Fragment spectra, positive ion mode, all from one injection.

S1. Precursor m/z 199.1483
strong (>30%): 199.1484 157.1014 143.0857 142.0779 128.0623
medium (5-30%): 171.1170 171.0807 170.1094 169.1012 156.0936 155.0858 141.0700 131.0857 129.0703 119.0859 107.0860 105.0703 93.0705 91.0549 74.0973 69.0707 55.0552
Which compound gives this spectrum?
The ion is C15H19+. (p = 1.00). CE 27.5.
Annotated peaks: 199.1484 C15H19+ (precursor); 171.1170 C13H15+ (loss of C2H4); 169.1012 C13H13+ (loss of C2H6); 157.1014 C12H13+ (loss of C3H6); 156.0936 C12H12+•; 155.0858 C12H11+ (loss of C3H8); 143.0857 C11H11+ (loss of C4H8); 142.0779 C11H10+•; 141.0700 C11H9+ (loss of C4H10); 131.0857 C10H11+ (loss of C5H8); 129.0703 C10H9+ (loss of C5H10); 128.0623 C10H8+•; 119.0859 C9H11+ (loss of C6H8); 107.0860 C8H11+ (loss of C7H8); 105.0703 C8H9+ (loss of C7H10); 93.0705 C7H9+ (loss of C8H10); 91.0549 C7H7+ (loss of C8H12); 69.0707 C5H9+ (loss of C10H10); 55.0552 C4H7+ (loss of C11H12)

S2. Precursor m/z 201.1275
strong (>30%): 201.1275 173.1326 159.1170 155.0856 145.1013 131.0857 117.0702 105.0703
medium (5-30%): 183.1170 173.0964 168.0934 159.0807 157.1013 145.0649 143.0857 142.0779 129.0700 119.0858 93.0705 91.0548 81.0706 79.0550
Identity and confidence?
The ion is C14H17O+. (p = 1.00). CE 27.5.
Annotated peaks: 201.1275 C14H17O+ (precursor); 183.1170 C14H15+ (loss of H2O); 173.1326 C13H17+ (loss of CO); 173.0964 C12H13O+ (loss of C2H4); 168.0934 C13H12+•; 159.1170 C12H15+ (loss of C2H2O); 159.0807 C11H11O+ (loss of C3H6); 157.1013 C12H13+ (loss of C2H4O); 155.0856 C12H11+ (loss of C2H6O); 145.1013 C11H13+ (loss of C3H4O); 145.0649 C10H9O+ (loss of C4H8); 143.0857 C11H11+ (loss of C3H6O); 142.0779 C11H10+•; 131.0857 C10H11+ (loss of C4H6O); 129.0700 C10H9+ (loss of C4H8O); 119.0858 C9H11+ (loss of C5H6O); 117.0702 C9H9+ (loss of C5H8O); 105.0703 C8H9+ (loss of C6H8O); 93.0705 C7H9+ (loss of C7H8O); 91.0548 C7H7+ (loss of C7H10O); 81.0706 C6H9+ (loss of C8H8O); 79.0550 C6H7+ (loss of C8H10O)

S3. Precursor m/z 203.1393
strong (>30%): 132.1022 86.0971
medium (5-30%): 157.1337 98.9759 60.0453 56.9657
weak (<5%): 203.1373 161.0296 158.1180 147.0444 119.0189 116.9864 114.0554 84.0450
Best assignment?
C9H19N2O3+; most likely C9H18N2O3 as [M+H]+. No structure assigned. Likely class: Carboxylic acids and derivatives. (p = 0.95). CE 27.5.
Annotated peaks: 203.1373 C9H19N2O3+ (precursor); 157.1337 C8H17N2O+ (loss of CH2O2); 132.1022 C6H14NO2+ (loss of C3H5NO); 86.0971 C5H12N+ (loss of C4H7NO3); 60.0453 C2H6NO+ (loss of C7H13NO2)
Structure candidates for C9H18N2O3 [M+H]+, most likely first: 0.34 Ala-Leu, CC(C)CC(NC(=O)C(C)N)C(=O)O; 0.66 not listed

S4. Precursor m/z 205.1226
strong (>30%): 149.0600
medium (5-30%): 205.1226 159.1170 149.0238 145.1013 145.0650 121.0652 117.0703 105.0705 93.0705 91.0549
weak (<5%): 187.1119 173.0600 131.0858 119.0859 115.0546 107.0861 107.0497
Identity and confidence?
The ion is C13H17O2+. (p = 1.00). CE 27.5.
Annotated peaks: 205.1226 C13H17O2+ (precursor); 159.1170 C12H15+ (loss of CH2O2); 149.0600 C9H9O2+ (loss of C4H8); 145.1013 C11H13+ (loss of C2H4O2); 145.0650 C10H9O+ (loss of C3H8O); 131.0858 C10H11+ (loss of C3H6O2); 121.0652 C8H9O+ (loss of C5H8O); 117.0703 C9H9+ (loss of C4H8O2); 115.0546 C9H7+ (loss of C4H10O2); 107.0497 C7H7O+ (loss of C6H10O); 105.0705 C8H9+ (loss of C5H8O2); 93.0705 C7H9+ (loss of C6H8O2); 91.0549 C7H7+ (loss of C6H10O2)

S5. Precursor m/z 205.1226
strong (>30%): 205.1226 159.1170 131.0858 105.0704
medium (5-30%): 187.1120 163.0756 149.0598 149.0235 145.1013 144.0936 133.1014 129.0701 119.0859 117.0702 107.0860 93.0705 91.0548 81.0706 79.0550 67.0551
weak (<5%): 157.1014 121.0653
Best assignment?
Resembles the [M+H]+ spectrum of Dehydrocostus lactone (C=C1C(=O)OC2C1CCC(=C)C1CCC(=C)C12, m/z 231.1380); the precursor differs by -C2H2. So [M+H]+ of C13H16O2. Likely change: C2H2 fewer. The link is tentative. CE 27.5.
Annotated peaks: 205.1226 C13H17O2+ (precursor); 187.1120 C13H15O+ (loss of H2O); 163.0756 C10H11O2+ (loss of C3H6); 159.1170 C12H15+ (loss of CH2O2); 157.1014 C12H13+ (loss of CH4O2); 149.0598 C9H9O2+ (loss of C4H8); 145.1013 C11H13+ (loss of C2H4O2); 144.0936 C11H12+•; 133.1014 C10H13+ (loss of C3H4O2); 131.0858 C10H11+ (loss of C3H6O2); 129.0701 C10H9+ (loss of C3H8O2); 121.0653 C8H9O+ (loss of C5H8O); 119.0859 C9H11+ (loss of C4H6O2); 117.0702 C9H9+ (loss of C4H8O2); 107.0860 C8H11+ (loss of C5H6O2); 105.0704 C8H9+ (loss of C5H8O2); 93.0705 C7H9+ (loss of C6H8O2); 91.0548 C7H7+ (loss of C6H10O2); 81.0706 C6H9+ (loss of C7H8O2); 79.0550 C6H7+ (loss of C7H10O2); 67.0551 C5H7+ (loss of C8H10O2)

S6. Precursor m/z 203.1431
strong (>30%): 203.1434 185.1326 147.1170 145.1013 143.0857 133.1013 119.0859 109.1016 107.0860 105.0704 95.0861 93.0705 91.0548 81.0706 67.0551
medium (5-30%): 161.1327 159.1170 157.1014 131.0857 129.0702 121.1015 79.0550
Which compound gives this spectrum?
Level 3: related to the [M+H-H2O]+ ion of Sclareolide, CC1(C)CCCC2(C)C1CCC1(C)OC(=O)CC12, with -C2H6 (-30.0470 Da). That gives C14H19O+. The formula is firmer than the structure. CE 27.5.
Annotated peaks: 203.1434 C14H19O+ (precursor); 185.1326 C14H17+ (loss of H2O); 161.1327 C12H17+ (loss of C2H2O); 159.1170 C12H15+ (loss of C2H4O); 157.1014 C12H13+ (loss of C2H6O); 147.1170 C11H15+ (loss of C3H4O); 145.1013 C11H13+ (loss of C3H6O); 143.0857 C11H11+ (loss of C3H8O); 133.1013 C10H13+ (loss of C4H6O); 131.0857 C10H11+ (loss of C4H8O); 129.0702 C10H9+ (loss of C4H10O); 121.1015 C9H13+ (loss of C5H6O); 119.0859 C9H11+ (loss of C5H8O); 109.1016 C8H13+ (loss of C6H6O); 107.0860 C8H11+ (loss of C6H8O); 105.0704 C8H9+ (loss of C6H10O); 95.0861 C7H11+ (loss of C7H8O); 93.0705 C7H9+ (loss of C7H10O); 91.0548 C7H7+ (loss of C7H12O); 81.0706 C6H9+ (loss of C8H10O); 79.0550 C6H7+ (loss of C8H12O); 67.0551 C5H7+ (loss of C9H12O)

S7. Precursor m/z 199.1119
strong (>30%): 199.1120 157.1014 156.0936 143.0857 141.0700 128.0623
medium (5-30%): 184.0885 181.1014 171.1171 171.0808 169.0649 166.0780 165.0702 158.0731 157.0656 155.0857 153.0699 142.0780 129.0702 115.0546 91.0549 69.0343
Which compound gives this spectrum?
The ion is C14H15O+. (p = 1.00). CE 27.5.
Annotated peaks: 199.1120 C14H15O+ (precursor); 184.0885 C13H12O+•; 181.1014 C14H13+ (loss of H2O); 171.1171 C13H15+ (loss of CO); 171.0808 C12H11O+ (loss of C2H4); 169.0649 C12H9O+ (loss of C2H6); 166.0780 C13H10+•; 165.0702 C13H9+ (loss of CH6O); 158.0731 C11H10O+•; 157.1014 C12H13+ (loss of C2H2O); 157.0656 C11H9O+ (loss of C3H6); 156.0936 C12H12+•; 155.0857 C12H11+ (loss of C2H4O); 153.0699 C12H9+ (loss of C2H6O); 143.0857 C11H11+ (loss of C3H4O); 142.0780 C11H10+•; 141.0700 C11H9+ (loss of C3H6O); 129.0702 C10H9+ (loss of C4H6O); 128.0623 C10H8+•; 115.0546 C9H7+ (loss of C5H8O); 91.0549 C7H7+ (loss of C7H8O); 69.0343 C4H5O+ (loss of C10H10)

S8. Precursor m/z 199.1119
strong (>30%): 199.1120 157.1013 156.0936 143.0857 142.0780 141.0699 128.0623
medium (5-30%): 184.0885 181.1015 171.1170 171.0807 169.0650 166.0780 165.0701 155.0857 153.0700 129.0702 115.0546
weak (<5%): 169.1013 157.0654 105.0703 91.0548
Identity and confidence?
The ion is C14H15O+. (p = 1.00). CE 27.5.
Annotated peaks: 199.1120 C14H15O+ (precursor); 184.0885 C13H12O+•; 181.1015 C14H13+ (loss of H2O); 171.1170 C13H15+ (loss of CO); 171.0807 C12H11O+ (loss of C2H4); 169.1013 C13H13+ (loss of CH2O); 169.0650 C12H9O+ (loss of C2H6); 166.0780 C13H10+•; 165.0701 C13H9+ (loss of CH6O); 157.1013 C12H13+ (loss of C2H2O); 157.0654 C11H9O+ (loss of C3H6); 156.0936 C12H12+•; 155.0857 C12H11+ (loss of C2H4O); 153.0700 C12H9+ (loss of C2H6O); 143.0857 C11H11+ (loss of C3H4O); 142.0780 C11H10+•; 141.0699 C11H9+ (loss of C3H6O); 129.0702 C10H9+ (loss of C4H6O); 128.0623 C10H8+•; 115.0546 C9H7+ (loss of C5H8O); 105.0703 C8H9+ (loss of C6H6O); 91.0548 C7H7+ (loss of C7H8O)

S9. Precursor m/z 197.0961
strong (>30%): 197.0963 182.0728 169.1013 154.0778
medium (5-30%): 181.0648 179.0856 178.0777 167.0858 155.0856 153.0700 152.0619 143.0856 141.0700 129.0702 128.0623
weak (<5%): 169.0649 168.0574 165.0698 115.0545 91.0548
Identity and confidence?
The ion is C14H13O+. (p = 0.99). CE 27.5.
Annotated peaks: 197.0963 C14H13O+ (precursor); 182.0728 C13H10O+•; 181.0648 C13H9O+ (loss of CH4); 179.0856 C14H11+ (loss of H2O); 178.0777 C14H10+•; 169.1013 C13H13+ (loss of CO); 169.0649 C12H9O+ (loss of C2H4); 167.0858 C13H11+ (loss of CH2O); 165.0698 C13H9+ (loss of CH4O); 155.0856 C12H11+ (loss of C2H2O); 154.0778 C12H10+•; 153.0700 C12H9+ (loss of C2H4O); 143.0856 C11H11+ (loss of C3H2O); 141.0700 C11H9+ (loss of C3H4O); 129.0702 C10H9+ (loss of C4H4O); 128.0623 C10H8+•; 115.0545 C9H7+ (loss of C5H6O); 91.0548 C7H7+ (loss of C7H6O)

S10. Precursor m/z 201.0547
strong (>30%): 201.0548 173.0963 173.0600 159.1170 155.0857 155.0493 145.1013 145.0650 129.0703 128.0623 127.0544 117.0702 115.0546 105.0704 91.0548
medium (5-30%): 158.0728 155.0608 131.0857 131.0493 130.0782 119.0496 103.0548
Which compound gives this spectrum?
The ion is C12H9O3+. (p = 0.99). CE 27.5.
Annotated peaks: 201.0548 C12H9O3+ (precursor); 173.0600 C11H9O2+ (loss of CO); 155.0493 C11H7O+ (loss of CH2O2); 145.0650 C10H9O+ (loss of C2O2); 131.0493 C9H7O+ (loss of C3H2O2); 129.0703 C10H9+ (loss of C2O3); 128.0623 C10H8+•; 127.0544 C10H7+ (loss of C2H2O3); 119.0496 C8H7O+ (loss of C4H2O2); 117.0702 C9H9+ (loss of C3O3); 115.0546 C9H7+ (loss of C3H2O3); 103.0548 C8H7+ (loss of C4H2O3)

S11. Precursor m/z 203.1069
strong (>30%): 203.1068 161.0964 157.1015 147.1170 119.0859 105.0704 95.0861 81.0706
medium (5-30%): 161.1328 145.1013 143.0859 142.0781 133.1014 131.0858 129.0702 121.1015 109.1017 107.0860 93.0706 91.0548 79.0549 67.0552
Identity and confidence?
The ion is C13H15O2+. (p = 1.00). CE 27.5.
Annotated peaks: 203.1068 C13H15O2+ (precursor); 161.0964 C11H13O+ (loss of C2H2O); 157.1015 C12H13+ (loss of CH2O2); 147.1170 C11H15+ (loss of C2O2); 145.1013 C11H13+ (loss of C2H2O2); 143.0859 C11H11+ (loss of C2H4O2); 142.0781 C11H10+•; 133.1014 C10H13+ (loss of C3H2O2); 131.0858 C10H11+ (loss of C3H4O2); 129.0702 C10H9+ (loss of C3H6O2); 121.1015 C9H13+ (loss of C4H2O2); 119.0859 C9H11+ (loss of C4H4O2); 107.0860 C8H11+ (loss of C5H4O2); 105.0704 C8H9+ (loss of C5H6O2); 95.0861 C7H11+ (loss of C6H4O2); 93.0706 C7H9+ (loss of C6H6O2); 91.0548 C7H7+ (loss of C6H8O2); 81.0706 C6H9+ (loss of C7H6O2); 79.0549 C6H7+ (loss of C7H8O2); 67.0552 C5H7+ (loss of C8H8O2)

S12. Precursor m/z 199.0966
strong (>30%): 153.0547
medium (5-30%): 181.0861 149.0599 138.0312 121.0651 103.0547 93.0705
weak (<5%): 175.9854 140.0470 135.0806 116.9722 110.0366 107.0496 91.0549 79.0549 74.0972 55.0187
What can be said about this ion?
C10H15O4+; most likely C10H14O4 as [M+H]+. No structure assigned. Likely class: Phenols. (p = 0.98). CE 27.5.
Annotated peaks: 181.0861 C10H13O3+ (loss of H2O); 153.0547 C8H9O3+ (loss of C2H6O); 149.0599 C9H9O2+ (loss of CH6O2); 121.0651 C8H9O+ (loss of C2H6O3); 107.0496 C7H7O+ (loss of C3H8O3); 103.0547 C8H7+ (loss of C2H8O4); 93.0705 C7H9+ (loss of C3H6O4); 91.0549 C7H7+ (loss of C3H8O4); 55.0187 C3H3O+ (loss of C7H12O3)

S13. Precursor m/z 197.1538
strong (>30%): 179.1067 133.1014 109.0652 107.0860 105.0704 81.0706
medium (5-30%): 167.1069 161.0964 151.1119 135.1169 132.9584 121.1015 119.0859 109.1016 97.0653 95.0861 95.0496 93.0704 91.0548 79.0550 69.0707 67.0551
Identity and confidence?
The ion is C12H21O2+. (p = 0.99). CE 27.5.
Annotated peaks: 167.1069 C10H15O2+ (loss of C2H6); 151.1119 C10H15O+ (loss of C2H6O); 135.1169 C10H15+ (loss of C2H6O2); 133.1014 C10H13+ (loss of C2H8O2); 121.1015 C9H13+ (loss of C3H8O2); 119.0859 C9H11+ (loss of C3H10O2); 109.1016 C8H13+ (loss of C4H8O2); 109.0652 C7H9O+ (loss of C5H12O); 107.0860 C8H11+ (loss of C4H10O2); 105.0704 C8H9+ (loss of C4H12O2); 97.0653 C6H9O+ (loss of C6H12O); 95.0861 C7H11+ (loss of C5H10O2); 95.0496 C6H7O+ (loss of C6H14O); 93.0704 C7H9+ (loss of C5H12O2); 91.0548 C7H7+ (loss of C5H14O2); 81.0706 C6H9+ (loss of C6H12O2); 79.0550 C6H7+ (loss of C6H14O2); 69.0707 C5H9+ (loss of C7H12O2); 67.0551 C5H7+ (loss of C7H14O2)

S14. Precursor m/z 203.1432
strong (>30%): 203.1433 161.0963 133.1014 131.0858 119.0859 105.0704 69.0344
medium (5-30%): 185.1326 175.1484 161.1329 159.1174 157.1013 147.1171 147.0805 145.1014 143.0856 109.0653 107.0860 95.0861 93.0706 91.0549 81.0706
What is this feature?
The ion is C14H19O+. (p = 1.00). CE 27.5.
Annotated peaks: 203.1433 C14H19O+ (precursor); 185.1326 C14H17+ (loss of H2O); 175.1484 C13H19+ (loss of CO); 161.1329 C12H17+ (loss of C2H2O); 161.0963 C11H13O+ (loss of C3H6); 159.1174 C12H15+ (loss of C2H4O); 157.1013 C12H13+ (loss of C2H6O); 147.1171 C11H15+ (loss of C3H4O); 147.0805 C10H11O+ (loss of C4H8); 145.1014 C11H13+ (loss of C3H6O); 143.0856 C11H11+ (loss of C3H8O); 133.1014 C10H13+ (loss of C4H6O); 131.0858 C10H11+ (loss of C4H8O); 119.0859 C9H11+ (loss of C5H8O); 109.0653 C7H9O+ (loss of C7H10); 107.0860 C8H11+ (loss of C6H8O); 105.0704 C8H9+ (loss of C6H10O); 95.0861 C7H11+ (loss of C7H8O); 93.0706 C7H9+ (loss of C7H10O); 91.0549 C7H7+ (loss of C7H12O); 81.0706 C6H9+ (loss of C8H10O); 69.0344 C4H5O+ (loss of C10H14)

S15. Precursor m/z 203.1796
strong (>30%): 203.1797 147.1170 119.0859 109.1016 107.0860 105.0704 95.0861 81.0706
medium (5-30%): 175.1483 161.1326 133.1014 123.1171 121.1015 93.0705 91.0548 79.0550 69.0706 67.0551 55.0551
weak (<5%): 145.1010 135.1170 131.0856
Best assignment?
The ion is C15H23+. (p = 1.00). CE 27.5.
Annotated peaks: 203.1797 C15H23+ (precursor); 175.1483 C13H19+ (loss of C2H4); 161.1326 C12H17+ (loss of C3H6); 147.1170 C11H15+ (loss of C4H8); 145.1010 C11H13+ (loss of C4H10); 135.1170 C10H15+ (loss of C5H8); 133.1014 C10H13+ (loss of C5H10); 131.0856 C10H11+ (loss of C5H12); 123.1171 C9H15+ (loss of C6H8); 121.1015 C9H13+ (loss of C6H10); 119.0859 C9H11+ (loss of C6H12); 109.1016 C8H13+ (loss of C7H10); 107.0860 C8H11+ (loss of C7H12); 105.0704 C8H9+ (loss of C7H14); 95.0861 C7H11+ (loss of C8H12); 93.0705 C7H9+ (loss of C8H14); 91.0548 C7H7+ (loss of C8H16); 81.0706 C6H9+ (loss of C9H14); 79.0550 C6H7+ (loss of C9H16); 69.0706 C5H9+ (loss of C10H14); 67.0551 C5H7+ (loss of C10H16); 55.0551 C4H7+ (loss of C11H16)

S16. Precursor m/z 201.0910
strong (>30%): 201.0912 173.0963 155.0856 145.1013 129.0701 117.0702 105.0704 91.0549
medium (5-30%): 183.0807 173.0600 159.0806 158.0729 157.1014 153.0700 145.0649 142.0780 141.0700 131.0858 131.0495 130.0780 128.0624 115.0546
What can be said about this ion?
The ion is C13H13O2+. (p = 1.00). CE 27.5.
Annotated peaks: 201.0912 C13H13O2+ (precursor); 183.0807 C13H11O+ (loss of H2O); 173.0963 C12H13O+ (loss of CO); 173.0600 C11H9O2+ (loss of C2H4); 159.0806 C11H11O+ (loss of C2H2O); 158.0729 C11H10O+•; 157.1014 C12H13+ (loss of CO2); 155.0856 C12H11+ (loss of CH2O2); 153.0700 C12H9+ (loss of CH4O2); 145.1013 C11H13+ (loss of C2O2); 145.0649 C10H9O+ (loss of C3H4O); 142.0780 C11H10+•; 141.0700 C11H9+ (loss of C2H4O2); 131.0858 C10H11+ (loss of C3H2O2); 131.0495 C9H7O+ (loss of C4H6O); 130.0780 C10H10+•; 129.0701 C10H9+ (loss of C3H4O2); 128.0624 C10H8+•; 117.0702 C9H9+ (loss of C4H4O2); 115.0546 C9H7+ (loss of C4H6O2); 105.0704 C8H9+ (loss of C5H4O2); 91.0549 C7H7+ (loss of C6H6O2)

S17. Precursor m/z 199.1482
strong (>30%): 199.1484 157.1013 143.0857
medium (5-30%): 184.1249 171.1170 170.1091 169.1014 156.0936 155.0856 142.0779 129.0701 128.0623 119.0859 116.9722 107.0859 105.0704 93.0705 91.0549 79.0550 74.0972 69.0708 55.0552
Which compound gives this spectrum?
The ion is C15H19+. (p = 1.00). CE 27.5.
Annotated peaks: 199.1484 C15H19+ (precursor); 184.1249 C14H16+•; 171.1170 C13H15+ (loss of C2H4); 170.1091 C13H14+•; 169.1014 C13H13+ (loss of C2H6); 157.1013 C12H13+ (loss of C3H6); 156.0936 C12H12+•; 155.0856 C12H11+ (loss of C3H8); 143.0857 C11H11+ (loss of C4H8); 142.0779 C11H10+•; 129.0701 C10H9+ (loss of C5H10); 128.0623 C10H8+•; 119.0859 C9H11+ (loss of C6H8); 107.0859 C8H11+ (loss of C7H8); 105.0704 C8H9+ (loss of C7H10); 93.0705 C7H9+ (loss of C8H10); 91.0549 C7H7+ (loss of C8H12); 79.0550 C6H7+ (loss of C9H12); 69.0708 C5H9+ (loss of C10H10); 55.0552 C4H7+ (loss of C11H12)

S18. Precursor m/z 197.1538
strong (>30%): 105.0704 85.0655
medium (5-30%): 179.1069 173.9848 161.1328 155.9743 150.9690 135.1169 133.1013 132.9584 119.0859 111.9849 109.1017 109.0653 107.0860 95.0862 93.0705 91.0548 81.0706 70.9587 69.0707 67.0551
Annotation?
The ion is C12H21O2+. (p = 1.00). CE 27.5.
Annotated peaks: 161.1328 C12H17+ (loss of 2 H2O); 135.1169 C10H15+ (loss of C2H6O2); 133.1013 C10H13+ (loss of C2H8O2); 119.0859 C9H11+ (loss of C3H10O2); 109.1017 C8H13+ (loss of C4H8O2); 109.0653 C7H9O+ (loss of C5H12O); 107.0860 C8H11+ (loss of C4H10O2); 105.0704 C8H9+ (loss of C4H12O2); 95.0862 C7H11+ (loss of C5H10O2); 93.0705 C7H9+ (loss of C5H12O2); 91.0548 C7H7+ (loss of C5H14O2); 85.0655 C5H9O+ (loss of C7H12O); 81.0706 C6H9+ (loss of C6H12O2); 69.0707 C5H9+ (loss of C7H12O2); 67.0551 C5H7+ (loss of C7H14O2)

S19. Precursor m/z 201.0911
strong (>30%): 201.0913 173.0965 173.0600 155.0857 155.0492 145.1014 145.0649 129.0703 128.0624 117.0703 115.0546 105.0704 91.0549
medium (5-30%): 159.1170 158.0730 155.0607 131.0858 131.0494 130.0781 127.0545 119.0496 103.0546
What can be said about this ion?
The ion is C13H13O2+. (p = 1.00). CE 27.5.
Annotated peaks: 201.0913 C13H13O2+ (precursor); 173.0965 C12H13O+ (loss of CO); 173.0600 C11H9O2+ (loss of C2H4); 158.0730 C11H10O+•; 155.0857 C12H11+ (loss of CH2O2); 155.0492 C11H7O+ (loss of C2H6O); 145.1014 C11H13+ (loss of C2O2); 145.0649 C10H9O+ (loss of C3H4O); 131.0858 C10H11+ (loss of C3H2O2); 131.0494 C9H7O+ (loss of C4H6O); 130.0781 C10H10+•; 129.0703 C10H9+ (loss of C3H4O2); 128.0624 C10H8+•; 127.0545 C10H7+ (loss of C3H6O2); 119.0496 C8H7O+ (loss of C5H6O); 117.0703 C9H9+ (loss of C4H4O2); 115.0546 C9H7+ (loss of C4H6O2); 105.0704 C8H9+ (loss of C5H4O2); 103.0546 C8H7+ (loss of C5H6O2); 91.0549 C7H7+ (loss of C6H6O2)

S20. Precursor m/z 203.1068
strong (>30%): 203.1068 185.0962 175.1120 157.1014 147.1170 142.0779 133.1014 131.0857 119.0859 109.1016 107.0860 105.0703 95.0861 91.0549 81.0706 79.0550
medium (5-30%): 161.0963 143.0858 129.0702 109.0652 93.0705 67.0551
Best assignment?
The ion is C13H15O2+. (p = 1.00). CE 27.5.
Annotated peaks: 203.1068 C13H15O2+ (precursor); 185.0962 C13H13O+ (loss of H2O); 175.1120 C12H15O+ (loss of CO); 161.0963 C11H13O+ (loss of C2H2O); 157.1014 C12H13+ (loss of CH2O2); 147.1170 C11H15+ (loss of C2O2); 143.0858 C11H11+ (loss of C2H4O2); 142.0779 C11H10+•; 133.1014 C10H13+ (loss of C3H2O2); 131.0857 C10H11+ (loss of C3H4O2); 129.0702 C10H9+ (loss of C3H6O2); 119.0859 C9H11+ (loss of C4H4O2); 109.0652 C7H9O+ (loss of C6H6O); 107.0860 C8H11+ (loss of C5H4O2); 105.0703 C8H9+ (loss of C5H6O2); 95.0861 C7H11+ (loss of C6H4O2); 93.0705 C7H9+ (loss of C6H6O2); 91.0549 C7H7+ (loss of C6H8O2); 81.0706 C6H9+ (loss of C7H6O2); 79.0550 C6H7+ (loss of C7H8O2); 67.0551 C5H7+ (loss of C8H8O2)

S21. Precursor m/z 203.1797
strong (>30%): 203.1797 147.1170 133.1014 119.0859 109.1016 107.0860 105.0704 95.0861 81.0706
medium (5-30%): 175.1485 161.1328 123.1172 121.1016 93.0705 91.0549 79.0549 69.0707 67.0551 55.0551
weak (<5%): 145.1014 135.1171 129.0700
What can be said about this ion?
The ion is C15H23+. (p = 1.00). CE 27.5.
Annotated peaks: 203.1797 C15H23+ (precursor); 175.1485 C13H19+ (loss of C2H4); 161.1328 C12H17+ (loss of C3H6); 147.1170 C11H15+ (loss of C4H8); 145.1014 C11H13+ (loss of C4H10); 135.1171 C10H15+ (loss of C5H8); 133.1014 C10H13+ (loss of C5H10); 123.1172 C9H15+ (loss of C6H8); 121.1016 C9H13+ (loss of C6H10); 119.0859 C9H11+ (loss of C6H12); 109.1016 C8H13+ (loss of C7H10); 107.0860 C8H11+ (loss of C7H12); 105.0704 C8H9+ (loss of C7H14); 95.0861 C7H11+ (loss of C8H12); 93.0705 C7H9+ (loss of C8H14); 91.0549 C7H7+ (loss of C8H16); 81.0706 C6H9+ (loss of C9H14); 79.0549 C6H7+ (loss of C9H16); 69.0707 C5H9+ (loss of C10H14); 67.0551 C5H7+ (loss of C10H16); 55.0551 C4H7+ (loss of C11H16)

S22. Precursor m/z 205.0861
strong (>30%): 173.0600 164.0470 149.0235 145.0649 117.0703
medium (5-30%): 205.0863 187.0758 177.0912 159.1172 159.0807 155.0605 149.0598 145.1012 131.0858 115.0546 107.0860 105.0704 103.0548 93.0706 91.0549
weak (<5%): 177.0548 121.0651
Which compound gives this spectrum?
The ion is C12H13O3+. (p = 1.00). CE 27.5.
Annotated peaks: 205.0863 C12H13O3+ (precursor); 187.0758 C12H11O2+ (loss of H2O); 177.0912 C11H13O2+ (loss of CO); 177.0548 C10H9O3+ (loss of C2H4); 173.0600 C11H9O2+ (loss of CH4O); 164.0470 C9H8O3+•; 159.0807 C11H11O+ (loss of CH2O2); 149.0598 C9H9O2+ (loss of C3H4O); 149.0235 C8H5O3+ (loss of C4H8); 145.0649 C10H9O+ (loss of C2H4O2); 131.0858 C10H11+ (loss of C2H2O3); 121.0651 C8H9O+ (loss of C4H4O2); 117.0703 C9H9+ (loss of C3H4O3); 115.0546 C9H7+ (loss of C3H6O3); 107.0860 C8H11+ (loss of C4H2O3); 105.0704 C8H9+ (loss of C4H4O3); 103.0548 C8H7+ (loss of C4H6O3); 93.0706 C7H9+ (loss of C5H4O3); 91.0549 C7H7+ (loss of C5H6O3)

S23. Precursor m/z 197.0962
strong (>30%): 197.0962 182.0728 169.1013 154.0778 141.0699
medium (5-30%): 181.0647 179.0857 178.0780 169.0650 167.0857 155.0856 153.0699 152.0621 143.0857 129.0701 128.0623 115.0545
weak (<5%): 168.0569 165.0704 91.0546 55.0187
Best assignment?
The ion is C14H13O+. (p = 0.99). CE 27.5.
Annotated peaks: 197.0962 C14H13O+ (precursor); 182.0728 C13H10O+•; 181.0647 C13H9O+ (loss of CH4); 179.0857 C14H11+ (loss of H2O); 169.1013 C13H13+ (loss of CO); 169.0650 C12H9O+ (loss of C2H4); 167.0857 C13H11+ (loss of CH2O); 165.0704 C13H9+ (loss of CH4O); 155.0856 C12H11+ (loss of C2H2O); 154.0778 C12H10+•; 153.0699 C12H9+ (loss of C2H4O); 152.0621 C12H8+•; 143.0857 C11H11+ (loss of C3H2O); 141.0699 C11H9+ (loss of C3H4O); 129.0701 C10H9+ (loss of C4H4O); 128.0623 C10H8+•; 115.0545 C9H7+ (loss of C5H6O); 91.0546 C7H7+ (loss of C7H6O)

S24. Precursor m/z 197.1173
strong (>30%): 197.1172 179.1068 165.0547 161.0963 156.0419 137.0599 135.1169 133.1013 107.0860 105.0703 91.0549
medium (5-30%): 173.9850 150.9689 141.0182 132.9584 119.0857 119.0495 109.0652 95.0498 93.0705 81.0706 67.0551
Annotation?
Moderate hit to Loliolide, CC1(C)CC(O)CC2(C)OC(=O)C=C12; C11H16O3 as [M+H]+. The formula is firmer than the structure. Belongs to Organoheterocyclic compounds / Benzofurans. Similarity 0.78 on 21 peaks. CE 27.5.
Annotated peaks: 197.1172 C11H17O3+ (precursor); 179.1068 C11H15O2+ (loss of H2O); 161.0963 C11H13O+ (loss of 2 H2O); 137.0599 C8H9O2+ (loss of C3H8O); 135.1169 C10H15+ (loss of CH2O3); 133.1013 C10H13+ (loss of CH2O2 + H2O); 119.0857 C9H11+ (loss of C2H6O3); 119.0495 C8H7O+ (loss of C3H10O2); 109.0652 C7H9O+ (loss of C4H8O2); 107.0860 C8H11+ (loss of C3H6O3); 105.0703 C8H9+ (loss of C3H8O3); 95.0498 C6H7O+ (loss of C5H10O2); 93.0705 C7H9+ (loss of C4H8O3); 91.0549 C7H7+ (loss of C4H10O3); 81.0706 C6H9+ (loss of C5H8O3)

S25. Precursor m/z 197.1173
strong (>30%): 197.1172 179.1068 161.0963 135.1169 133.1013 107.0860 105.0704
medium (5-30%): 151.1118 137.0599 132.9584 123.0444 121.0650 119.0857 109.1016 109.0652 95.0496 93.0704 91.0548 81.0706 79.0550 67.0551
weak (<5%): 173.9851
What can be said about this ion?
[M+H]+ of Loliolide (C11H16O3); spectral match. CC1(C)CC(O)CC2(C)OC(=O)C=C12 Stereochemistry is not determined. Belongs to Benzofurans. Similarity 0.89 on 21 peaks. CE 27.5.
Annotated peaks: 197.1172 C11H17O3+ (precursor); 179.1068 C11H15O2+ (loss of H2O); 161.0963 C11H13O+ (loss of 2 H2O); 151.1118 C10H15O+ (loss of CH2O2); 137.0599 C8H9O2+ (loss of C3H8O); 135.1169 C10H15+ (loss of CH2O3); 133.1013 C10H13+ (loss of CH2O2 + H2O); 123.0444 C7H7O2+ (loss of C4H10O); 121.0650 C8H9O+ (loss of C3H8O2); 119.0857 C9H11+ (loss of C2H6O3); 109.1016 C8H13+ (loss of C3H4O3); 109.0652 C7H9O+ (loss of C4H8O2); 107.0860 C8H11+ (loss of C3H6O3); 105.0704 C8H9+ (loss of C3H8O3); 95.0496 C6H7O+ (loss of C5H10O2); 93.0704 C7H9+ (loss of C4H8O3); 91.0548 C7H7+ (loss of C4H10O3); 81.0706 C6H9+ (loss of C5H8O3); 79.0550 C6H7+ (loss of C5H10O3)

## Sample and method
Species named by the depositors: Helianthus annuus
Instrument: Q Exactive
Dataset: Reference metabolome of Helianthus annuus, several tissues, redundant spectra removed
